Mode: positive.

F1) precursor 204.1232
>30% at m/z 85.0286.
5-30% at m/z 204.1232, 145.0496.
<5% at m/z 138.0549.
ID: Composition C9H18NO4+; not identified further. Likely class: Carboxylic acids and derivatives. Estimated probability 1.00. Observed at 72 s.
Fragment ions: m/z 85.0286 C4H5O2+; m/z 138.0549 C7H8NO2+; m/z 145.0496 C6H9O4+; m/z 204.1232 C9H18NO4+ (precursor)

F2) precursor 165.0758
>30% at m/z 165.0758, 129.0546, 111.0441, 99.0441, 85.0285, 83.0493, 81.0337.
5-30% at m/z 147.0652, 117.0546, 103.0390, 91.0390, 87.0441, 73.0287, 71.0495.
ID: Composition C6H13O5+; not identified further. Estimated probability 1.00. Observed at 67 s.
Fragment ions: m/z 71.0495 C4H7O+; m/z 73.0287 C3H5O2+; m/z 81.0337 C5H5O+; m/z 83.0493 C5H7O+; m/z 85.0285 C4H5O2+; m/z 87.0441 C4H7O2+; m/z 91.0390 C3H7O3+; m/z 99.0441 C5H7O2+; m/z 103.0390 C4H7O3+; m/z 111.0441 C6H7O2+; m/z 117.0546 C5H9O3+; m/z 129.0546 C6H9O3+; m/z 147.0652 C6H11O4+; m/z 165.0758 C6H13O5+ (precursor)

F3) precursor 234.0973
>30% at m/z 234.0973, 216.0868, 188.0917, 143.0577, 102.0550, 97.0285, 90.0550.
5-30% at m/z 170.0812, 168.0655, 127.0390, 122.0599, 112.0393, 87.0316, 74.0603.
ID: Composition C9H16NO6+; not identified further. Estimated probability 1.00. Observed at 65 s.
Fragment ions: m/z 74.0603 C3H8NO+; m/z 90.0550 C3H8NO2+; m/z 97.0285 C5H5O2+; m/z 102.0550 C4H8NO2+; m/z 112.0393 C5H6NO2+; m/z 122.0599 C7H8NO+; m/z 127.0390 C6H7O3+; m/z 168.0655 C8H10NO3+; m/z 170.0812 C8H12NO3+; m/z 188.0917 C8H14NO4+; m/z 216.0868 C9H14NO5+; m/z 234.0973 C9H16NO6+ (precursor)

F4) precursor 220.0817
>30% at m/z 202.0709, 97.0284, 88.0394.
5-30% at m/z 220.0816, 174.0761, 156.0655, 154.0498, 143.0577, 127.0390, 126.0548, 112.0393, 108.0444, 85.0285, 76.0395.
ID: Composition C8H14NO6+; not identified further. Estimated probability 1.00. Observed at 65 s.
Fragment ions: m/z 76.0395 C2H6NO2+; m/z 85.0285 C4H5O2+; m/z 88.0394 C3H6NO2+; m/z 97.0284 C5H5O2+; m/z 108.0444 C6H6NO+; m/z 112.0393 C5H6NO2+; m/z 126.0548 C6H8NO2+; m/z 127.0390 C6H7O3+; m/z 154.0498 C7H8NO3+; m/z 156.0655 C7H10NO3+; m/z 174.0761 C7H12NO4+; m/z 202.0709 C8H12NO5+; m/z 220.0816 C8H14NO6+ (precursor)

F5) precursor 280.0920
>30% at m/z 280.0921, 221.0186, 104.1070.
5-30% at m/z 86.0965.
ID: C8H20NO6P, seen as [M+Na]+; assigned to Glycero-3-phosphocholine, C[N+](C)(C)CCOP(=O)([O-])OCC(O)CO. Estimated probability 0.98. Observed at 87 s.
Candidates for C8H20NO6P [M+Na]+, with the chance of each: Glycero-3-phosphocholine, C[N+](C)(C)CCOP(=O)([O-])OCC(O)CO 0.98; none of these 0.02
Fragment ions: m/z 86.0965 C5H12N+; m/z 104.1070 C5H14NO+ choline; m/z 221.0186 C5H11NaO6P+ (*CCOP(=O)([O-])OCC(O)CO); m/z 280.0921 C8H20NNaO6P+ (precursor)

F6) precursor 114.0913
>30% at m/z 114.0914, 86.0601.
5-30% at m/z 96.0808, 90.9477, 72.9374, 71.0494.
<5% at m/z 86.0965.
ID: Composition C6H12NO+; not identified further. Estimated probability 0.99. Observed at 64 s.
Fragment ions: m/z 71.0494 C4H7O+; m/z 86.0601 C4H8NO+; m/z 86.0965 C5H12N+; m/z 96.0808 C6H10N+; m/z 114.0914 C6H12NO+ (precursor)

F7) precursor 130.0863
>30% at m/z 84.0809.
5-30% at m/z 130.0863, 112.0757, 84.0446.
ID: Ion C6H12NO2+, likely [M+H]+ of C6H11NO2; structure open. Estimated probability 0.97. Observed at 75 s.
Candidates for C6H11NO2 [M+H]+, with the chance of each: Pipecolic acid, O=C(O)C1CCCCN1 0.30; none of these 0.70
Fragment ions: m/z 84.0446 C4H6NO+; m/z 84.0809 C5H10N+; m/z 112.0757 C6H10NO+; m/z 130.0863 C6H12NO2+ (precursor)

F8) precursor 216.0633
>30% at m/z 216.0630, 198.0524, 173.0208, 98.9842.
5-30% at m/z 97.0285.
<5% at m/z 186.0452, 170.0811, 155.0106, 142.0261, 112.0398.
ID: C5H14NO6P, seen as [M+H]+; assigned to glycerol-3-phosphoethanolamine, NCCOP(=O)(O)OCC(O)CO. Estimated probability 0.91. Observed at 66 s.
Candidates for C5H14NO6P [M+H]+, with the chance of each: glycerol-3-phosphoethanolamine, NCCOP(=O)(O)OCC(O)CO 0.91; none of these 0.09
Fragment ions: m/z 97.0285 C5H5O2+; m/z 98.9842 H4O4P+; m/z 112.0398 C5H6NO2+; m/z 142.0261 C2H9NO4P+; m/z 155.0106 C3H8O5P+; m/z 173.0208 C3H10O6P+; m/z 198.0524 C5H13NO5P+; m/z 216.0630 C5H15NO6P+ (precursor)

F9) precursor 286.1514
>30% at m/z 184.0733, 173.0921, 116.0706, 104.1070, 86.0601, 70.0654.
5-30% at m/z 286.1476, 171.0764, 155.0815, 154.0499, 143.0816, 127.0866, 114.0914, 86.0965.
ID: C11H20N5O4+ fits the precursor and fragments; [M+H]+ of C11H19N5O4. Structure not assigned. Observed at 74 s.
Fragment ions: m/z 70.0654 C4H8N+; m/z 86.0601 C4H8NO+; m/z 86.0965 C5H12N+; m/z 104.1070 C5H14NO+; m/z 114.0914 C6H12NO+; m/z 116.0706 C5H10NO2+; m/z 127.0866 C6H11N2O+; m/z 143.0816 C6H11N2O2+; m/z 154.0499 C7H8NO3+; m/z 155.0815 C7H11N2O2+; m/z 171.0764 C7H11N2O3+; m/z 173.0921 C7H13N2O3+; m/z 286.1476 C11H20N5O4+ (precursor)

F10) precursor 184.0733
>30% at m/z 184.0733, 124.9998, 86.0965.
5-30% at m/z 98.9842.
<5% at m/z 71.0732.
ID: [M]+ of Phosphocholine (C5H15NO4P); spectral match. O(CC[N+](C)(C)C)P(=O)(O)O. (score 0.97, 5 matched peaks). Observed at 67 s.
Fragment ions: m/z 86.0965 C5H12N+; m/z 98.9842 H4O4P+; m/z 124.9998 C2H6O4P+; m/z 184.0733 C5H15NO4P+ (precursor)

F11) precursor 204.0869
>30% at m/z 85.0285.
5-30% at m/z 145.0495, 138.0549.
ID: Composition C8H14NO5+; not identified further. Estimated probability 0.92. Observed at 72 s.
Fragment ions: m/z 85.0285 C4H5O2+; m/z 138.0549 C7H8NO2+; m/z 145.0495 C6H9O4+

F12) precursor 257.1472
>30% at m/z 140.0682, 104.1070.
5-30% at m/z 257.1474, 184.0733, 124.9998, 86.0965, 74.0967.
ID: Composition C10H22N2NaO4+; not identified further. Estimated probability 0.93. Observed at 70 s.
Fragment ions: m/z 74.0967 C4H12N+; m/z 86.0965 C5H12N+; m/z 104.1070 C5H14NO+; m/z 140.0682 C5H11NNaO2+; m/z 257.1474 C10H22N2NaO4+ (precursor)

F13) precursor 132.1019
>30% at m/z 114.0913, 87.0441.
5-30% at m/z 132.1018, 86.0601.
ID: Ion C6H14NO2+, likely [M+H]+ of C6H13NO2; structure open. Estimated probability 0.98. Observed at 63 s.
Candidates for C6H13NO2 [M+H]+, with the chance of each: 4-(dimethylamino)butanoic acid, CN(C)CCCC(=O)O 0.50; none of these 0.50
Fragment ions: m/z 86.0601 C4H8NO+; m/z 87.0441 C4H7O2+; m/z 114.0913 C6H12NO+; m/z 132.1018 C6H14NO2+ (precursor)

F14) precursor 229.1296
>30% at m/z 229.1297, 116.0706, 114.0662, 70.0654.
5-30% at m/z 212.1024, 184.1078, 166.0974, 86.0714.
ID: Putatively N(delta)-(5-Methyl-4-oxo-2-imidazolin-2-yl)ornithine (C9H16N4O3, [M+H]+): CC1N=C(NCCCC(N)C(=O)O)NC1=O The isomer Cc1[nH]c(NCCCC(N)C(=O)O)nc1O fits about as well. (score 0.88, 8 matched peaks). Observed at 59 s.
Fragment ions: m/z 70.0654 C4H8N+; m/z 86.0714 C3H8N3+; m/z 114.0662 C4H8N3O+; m/z 116.0706 C5H10NO2+; m/z 166.0974 C8H12N3O+; m/z 184.1078 C8H14N3O2+; m/z 212.1024 C9H14N3O3+; m/z 229.1297 C9H17N4O3+ (precursor)

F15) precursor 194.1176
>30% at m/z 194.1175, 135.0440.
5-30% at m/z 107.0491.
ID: Composition C11H16NO2+; not identified further. Estimated probability 0.99. Observed at 75 s.
Fragment ions: m/z 107.0491 C7H7O+; m/z 135.0440 C8H7O2+; m/z 194.1175 C11H16NO2+ (precursor)

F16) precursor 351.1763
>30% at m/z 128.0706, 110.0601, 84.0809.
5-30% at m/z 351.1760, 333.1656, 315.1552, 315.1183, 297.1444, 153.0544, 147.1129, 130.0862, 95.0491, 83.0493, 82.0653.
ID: Ion C14H27N2O8+, likely [M+H]+ of C14H26N2O8; structure open. Estimated probability 0.96. Observed at 59 s.
Fragment ions: m/z 82.0653 C5H8N+; m/z 83.0493 C5H7O+; m/z 84.0809 C5H10N+; m/z 95.0491 C6H7O+; m/z 110.0601 C6H8NO+; m/z 128.0706 C6H10NO2+; m/z 130.0862 C6H12NO2+; m/z 147.1129 C6H15N2O2+; m/z 153.0544 C8H9O3+; m/z 297.1444 C14H21N2O5+; m/z 315.1552 C14H23N2O6+; m/z 333.1656 C14H25N2O7+; m/z 351.1760 C14H27N2O8+ (precursor)

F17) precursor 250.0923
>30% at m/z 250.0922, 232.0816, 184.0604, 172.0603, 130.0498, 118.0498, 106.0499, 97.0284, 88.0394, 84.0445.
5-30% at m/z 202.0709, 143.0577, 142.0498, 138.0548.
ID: Composition C9H16NO7+; not identified further. Estimated probability 1.00. Observed at 65 s.
Candidates for C9H17NO8 [M+H-H2O]+, with the chance of each: N-(1-Deoxy-1-fructosyl)serine, O=C(O)C(CO)NCC1(O)OC(CO)C(O)C1O 0.06; O=C(O)C(CO)NCC(=O)C(O)C(O)C(O)CO 0.05; O=C(O)C(CO)NCC1(O)OCC(O)C(O)C1O 0.05; O=CC(NC(CO)C(=O)O)C(O)C(O)C(O)CO (in silico) 0.03; none of these 0.81
Fragment ions: m/z 84.0445 C4H6NO+; m/z 88.0394 C3H6NO2+; m/z 97.0284 C5H5O2+; m/z 106.0499 C3H8NO3+; m/z 118.0498 C4H8NO3+; m/z 130.0498 C5H8NO3+; m/z 138.0548 C7H8NO2+; m/z 142.0498 C6H8NO3+; m/z 172.0603 C7H10NO4+; m/z 184.0604 C8H10NO4+; m/z 202.0709 C8H12NO5+; m/z 232.0816 C9H14NO6+; m/z 250.0922 C9H16NO7+ (precursor)

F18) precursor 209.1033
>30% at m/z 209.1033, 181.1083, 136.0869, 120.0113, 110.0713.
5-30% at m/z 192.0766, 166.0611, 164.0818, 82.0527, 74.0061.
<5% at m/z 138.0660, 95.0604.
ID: Ion C9H13N4O2+, likely [M+H]+ of C9H12N4O2; structure open. Estimated probability 0.91. Observed at 61 s.
Candidates for C9H12N4O2 [M+H]+, with the chance of each: 3-(1H-imidazol-5-ylmethyl)-6-methylpiperazine-2,5-dione, CC1NC(=O)C(Cc2cnc[nH]2)NC1=O (in silico) 0.15; CC1N=C(C(N)Cc2cnc[nH]2)OC1=O (in silico) 0.03; none of these 0.82
Fragment ions: m/z 95.0604 C5H7N2+; m/z 110.0713 C5H8N3+; m/z 136.0869 C7H10N3+; m/z 138.0660 C6H8N3O+; m/z 164.0818 C8H10N3O+; m/z 166.0611 C7H8N3O2+; m/z 181.1083 C8H13N4O+; m/z 192.0766 C9H10N3O2+; m/z 209.1033 C9H13N4O2+ (precursor)

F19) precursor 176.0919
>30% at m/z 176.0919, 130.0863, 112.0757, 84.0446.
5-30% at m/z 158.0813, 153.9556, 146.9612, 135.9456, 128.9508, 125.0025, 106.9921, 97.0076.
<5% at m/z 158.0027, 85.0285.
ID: C7H13NO4, [M+H]+: C(CC(NCC)C(=O)O)C(=O)O or an isomer (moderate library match). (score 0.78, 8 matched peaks). Observed at 98 s.
Fragment ions: m/z 84.0446 C4H6NO+; m/z 85.0285 C4H5O2+; m/z 112.0757 C6H10NO+; m/z 130.0863 C6H12NO2+; m/z 158.0813 C7H12NO3+; m/z 176.0919 C7H14NO4+ (precursor)

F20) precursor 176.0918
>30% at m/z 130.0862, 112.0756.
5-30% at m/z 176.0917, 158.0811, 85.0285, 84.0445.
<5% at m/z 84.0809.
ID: C7H13NO4, [M+H]+, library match (level 2). SMILES CCNC(CCC(=O)O)C(=O)O. Observed at 76 s.
Fragment ions: m/z 84.0445 C4H6NO+; m/z 84.0809 C5H10N+; m/z 85.0285 C4H5O2+; m/z 112.0756 C6H10NO+; m/z 130.0862 C6H12NO2+; m/z 158.0811 C7H12NO3+; m/z 176.0917 C7H14NO4+ (precursor)

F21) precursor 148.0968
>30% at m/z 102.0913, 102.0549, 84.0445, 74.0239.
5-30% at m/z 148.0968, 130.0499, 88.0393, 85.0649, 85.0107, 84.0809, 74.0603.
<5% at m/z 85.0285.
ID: Composition C6H14NO3+; not identified further. Likely class: Carboxylic acids and derivatives. Estimated probability 1.00. Observed at 76 s.
Fragment ions: m/z 74.0239 C2H4NO2+; m/z 74.0603 C3H8NO+; m/z 84.0445 C4H6NO+; m/z 84.0809 C5H10N+; m/z 85.0285 C4H5O2+; m/z 85.0649 C5H9O+; m/z 88.0393 C3H6NO2+; m/z 102.0549 C4H8NO2+; m/z 102.0913 C5H12NO+; m/z 148.0968 C6H14NO3+ (precursor)

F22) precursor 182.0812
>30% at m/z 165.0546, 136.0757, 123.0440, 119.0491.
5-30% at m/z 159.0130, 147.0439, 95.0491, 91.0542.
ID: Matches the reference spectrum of Tyrosine. Formula C9H11NO3, ion [M+H]+, structure NC(Cc1ccc(O)cc1)C(=O)O. A positional isomer or stereoisomer could give the same spectrum. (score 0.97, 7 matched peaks). Observed at 76 s.
Fragment ions: m/z 91.0542 C7H7+; m/z 95.0491 C6H7O+; m/z 119.0491 C8H7O+; m/z 123.0440 C7H7O2+; m/z 136.0757 C8H10NO+; m/z 147.0439 C9H7O2+; m/z 165.0546 C9H9O3+

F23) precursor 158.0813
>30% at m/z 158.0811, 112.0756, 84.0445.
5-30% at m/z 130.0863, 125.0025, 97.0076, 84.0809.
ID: Composition C7H12NO3+; not identified further. Estimated probability 1.00. Possibly an in-source product of F20. Observed at 76 s.
Fragment ions: m/z 84.0445 C4H6NO+; m/z 84.0809 C5H10N+; m/z 112.0756 C6H10NO+; m/z 130.0863 C6H12NO2+; m/z 158.0811 C7H12NO3+ (precursor)

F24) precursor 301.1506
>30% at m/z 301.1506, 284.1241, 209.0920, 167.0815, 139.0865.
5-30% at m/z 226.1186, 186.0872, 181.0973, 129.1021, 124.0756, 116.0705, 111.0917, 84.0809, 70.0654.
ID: Composition C12H21N4O5+; not identified further. Estimated probability 0.96. Observed at 61 s.
Fragment ions: m/z 70.0654 C4H8N+; m/z 84.0809 C5H10N+; m/z 111.0917 C6H11N2+; m/z 116.0705 C5H10NO2+; m/z 124.0756 C7H10NO+; m/z 129.1021 C6H13N2O+; m/z 139.0865 C7H11N2O+; m/z 167.0815 C8H11N2O2+; m/z 181.0973 C9H13N2O2+; m/z 186.0872 C7H12N3O3+; m/z 209.0920 C10H13N2O3+; m/z 226.1186 C10H16N3O3+; m/z 284.1241 C12H18N3O5+; m/z 301.1506 C12H21N4O5+ (precursor)

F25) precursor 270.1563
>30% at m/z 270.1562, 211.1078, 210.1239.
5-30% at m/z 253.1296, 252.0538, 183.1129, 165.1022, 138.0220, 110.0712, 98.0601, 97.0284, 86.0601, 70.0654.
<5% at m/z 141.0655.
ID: Ion C11H20N5O3+, likely [M+H]+ of C11H19N5O3; structure open. Estimated probability 0.95. Observed at 72 s.
Candidates for C11H19N5O3 [M+H]+, with the chance of each: N=C(N)NCCCC1NC(=O)C2CC(O)CN2C1=O (in silico) 0.20; none of these 0.80
Fragment ions: m/z 70.0654 C4H8N+; m/z 86.0601 C4H8NO+; m/z 97.0284 C5H5O2+; m/z 98.0601 C5H8NO+; m/z 110.0712 C5H8N3+; m/z 141.0655 C6H9N2O2+; m/z 165.1022 C9H13N2O+; m/z 183.1129 C9H15N2O2+; m/z 210.1239 C10H16N3O2+; m/z 211.1078 C10H15N2O3+; m/z 253.1296 C11H17N4O3+; m/z 270.1562 C11H20N5O3+ (precursor)

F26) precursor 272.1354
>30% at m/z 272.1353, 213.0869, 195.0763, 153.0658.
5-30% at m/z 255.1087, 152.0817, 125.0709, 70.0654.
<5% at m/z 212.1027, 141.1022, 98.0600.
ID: Ion C10H18N5O4+, likely [M+H]+ of C10H17N5O4; structure open. Estimated probability 0.97. Observed at 65 s.
Candidates for C10H17N5O4 [M+H]+, with the chance of each: cyclo(L-arginyl-aspartyl), N=C(N)NCCCC1NC(=O)C(CC(=O)O)NC1=O 0.39; none of these 0.61
Fragment ions: m/z 70.0654 C4H8N+; m/z 98.0600 C5H8NO+; m/z 125.0709 C6H9N2O+; m/z 141.1022 C7H13N2O+; m/z 152.0817 C7H10N3O+; m/z 153.0658 C7H9N2O2+; m/z 195.0763 C9H11N2O3+; m/z 212.1027 C9H14N3O3+; m/z 213.0869 C9H13N2O4+; m/z 255.1087 C10H15N4O4+; m/z 272.1353 C10H18N5O4+ (precursor)

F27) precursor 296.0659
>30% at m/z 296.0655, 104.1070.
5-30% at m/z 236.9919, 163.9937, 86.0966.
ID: C8H20NO6P, seen as [M+K]+; assigned to Glycero-3-phosphocholine, C[N+](C)(C)CCOP(=O)([O-])OCC(O)CO. Estimated probability 0.95. Observed at 83 s.
Candidates for C8H20NO6P [M+K]+, with the chance of each: Glycero-3-phosphocholine, C[N+](C)(C)CCOP(=O)([O-])OCC(O)CO 0.95; none of these 0.05
Fragment ions: m/z 86.0966 C5H12N+; m/z 104.1070 C5H14NO+ choline; m/z 236.9919 C5H11KO6P+ (*CCOP(=O)([O-])OCC(O)CO); m/z 296.0655 C8H20KNO6P+ (precursor)

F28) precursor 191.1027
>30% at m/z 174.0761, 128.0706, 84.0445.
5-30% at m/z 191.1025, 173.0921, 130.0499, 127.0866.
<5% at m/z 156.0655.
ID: Level 3: related to the [M+H]+ ion of Glutamylglycine, NC(CCC(=O)NCC(=O)O)C(=O)O, with +H2 -O (-13.9793 Da). 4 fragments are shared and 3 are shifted. Formula C7H14N2O4, [M+H]+. Treat the relationship as a lead only. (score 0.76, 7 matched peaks). Observed at 68 s.
Fragment ions: m/z 84.0445 C4H6NO+; m/z 128.0706 C6H10NO2+; m/z 130.0499 C5H8NO3+; m/z 174.0761 C7H12NO4+; m/z 191.1025 C7H15N2O4+ (precursor)

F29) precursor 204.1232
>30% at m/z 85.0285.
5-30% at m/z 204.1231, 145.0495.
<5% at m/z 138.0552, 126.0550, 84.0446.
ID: Composition C9H18NO4+; not identified further. Estimated probability 1.00. Observed at 93 s.
Fragment ions: m/z 84.0446 C4H6NO+; m/z 85.0285 C4H5O2+; m/z 126.0550 C6H8NO2+; m/z 138.0552 C7H8NO2+; m/z 145.0495 C6H9O4+; m/z 204.1231 C9H18NO4+ (precursor)

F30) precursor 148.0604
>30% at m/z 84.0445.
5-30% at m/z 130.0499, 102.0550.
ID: C5H9NO4, seen as [M+H]+; assigned to glutamic acid, NC(CCC(=O)O)C(=O)O. Likely class: Carboxylic acids and derivatives. Estimated probability 0.94. Observed at 68 s.
Candidates for C5H9NO4 [M+H]+, with the chance of each: glutamic acid, NC(CCC(=O)O)C(=O)O 0.94; none of these 0.06
Fragment ions: m/z 84.0445 C4H6NO+; m/z 102.0550 C4H8NO2+; m/z 130.0499 C5H8NO3+

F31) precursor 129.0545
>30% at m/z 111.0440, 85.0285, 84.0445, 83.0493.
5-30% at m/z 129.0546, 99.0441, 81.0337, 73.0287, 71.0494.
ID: Composition C6H9O3+; not identified further. Estimated probability 1.00. Observed at 68 s.
Fragment ions: m/z 71.0494 C4H7O+; m/z 73.0287 C3H5O2+; m/z 81.0337 C5H5O+; m/z 83.0493 C5H7O+; m/z 85.0285 C4H5O2+; m/z 99.0441 C5H7O2+; m/z 111.0440 C6H7O2+; m/z 129.0546 C6H9O3+ (precursor)

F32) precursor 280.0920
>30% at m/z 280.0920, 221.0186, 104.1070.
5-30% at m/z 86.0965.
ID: C8H20NO6P, seen as [M+Na]+; assigned to Glycero-3-phosphocholine, C[N+](C)(C)CCOP(=O)([O-])OCC(O)CO. Estimated probability 0.98. Observed at 66 s.
Candidates for C8H20NO6P [M+Na]+, with the chance of each: Glycero-3-phosphocholine, C[N+](C)(C)CCOP(=O)([O-])OCC(O)CO 0.98; none of these 0.02
Fragment ions: m/z 86.0965 C5H12N+; m/z 104.1070 C5H14NO+ choline; m/z 221.0186 C5H11NaO6P+ (*CCOP(=O)([O-])OCC(O)CO); m/z 280.0920 C8H20NNaO6P+ (precursor)

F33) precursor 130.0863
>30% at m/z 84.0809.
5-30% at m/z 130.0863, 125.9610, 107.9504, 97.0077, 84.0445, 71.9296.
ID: Ion C6H12NO2+, likely [M+H]+ of C6H11NO2; structure open. Likely class: Carboxylic acids and derivatives. Estimated probability 0.98. Observed at 96 s.
Candidates for C6H11NO2 [M+H]+, with the chance of each: Pipecolic acid, O=C(O)C1CCCCN1 0.24; N-Methyl-L-proline, CN1CCCC1C(=O)O 0.04; none of these 0.72
Fragment ions: m/z 84.0445 C4H6NO+; m/z 84.0809 C5H10N+; m/z 130.0863 C6H12NO2+ (precursor)

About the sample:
The study covers: Penicillium, Ampelomyces
Instrument: Q Exactive
Preparation in this study: Fungal mycelium culture extract, LC-MS/MS on Q Exactive with Scherzo column and inclusion list for leucinostatins and streptomycins; inter-sample blank injections.
Material: fungal mycelium culture extract
Time: 1 week
Method: Q Exactive, Scherzo column
Title: Fungal symbiont annotation validation
Accession: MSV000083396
